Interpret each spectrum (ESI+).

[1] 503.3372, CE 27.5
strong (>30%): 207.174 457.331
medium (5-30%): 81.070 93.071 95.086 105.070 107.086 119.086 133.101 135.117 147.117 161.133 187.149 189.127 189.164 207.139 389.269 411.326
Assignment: Likely formula C30H46O6 ([M+H]+, ion C30H47O6+). (p = 0.82).
Assigned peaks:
81.070 C6H9+
93.071 C7H9+
95.086 C7H11+
105.070 C8H9+
107.086 C8H11+
119.086 C9H11+
133.101 C10H13+
135.117 C10H15+
147.117 C11H15+
161.133 C12H17+
187.149 C14H19+
189.127 C13H17O+
189.164 C14H21+
207.139 C13H19O2+
207.174 C14H23O+
389.269 C24H37O4+
411.326 C28H43O2+ (C2H4O4 lost)
457.331 C29H45O4+ (CH2O2 lost)

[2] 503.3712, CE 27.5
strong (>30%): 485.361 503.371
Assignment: Likely formula C29H52O5 ([M+Na]+, ion C29H52NaO5+). (p = 0.96).
Assigned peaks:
485.361 C29H50NaO4+ (H2O lost)
503.371 C29H52NaO5+ (precursor)

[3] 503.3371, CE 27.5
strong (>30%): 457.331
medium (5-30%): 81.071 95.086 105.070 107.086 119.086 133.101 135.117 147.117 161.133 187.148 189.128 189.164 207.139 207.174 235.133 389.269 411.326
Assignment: Likely formula C30H46O6 ([M+H]+, ion C30H47O6+). (p = 0.82).
Assigned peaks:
81.071 C6H9+
95.086 C7H11+
105.070 C8H9+
107.086 C8H11+
119.086 C9H11+
133.101 C10H13+
135.117 C10H15+
147.117 C11H15+
161.133 C12H17+
187.148 C14H19+
189.128 C13H17O+
189.164 C14H21+
207.139 C13H19O2+
207.174 C14H23O+
235.133 C14H19O3+
389.269 C24H37O4+
411.326 C28H43O2+ (C2H4O4 lost)
457.331 C29H45O4+ (CH2O2 lost)

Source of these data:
Species named by the depositors: Bassia scoparia
MS platform: Q Exactive
Title: Reference metabolome of Bassia scoparia, several tissues, redundant spectra removed
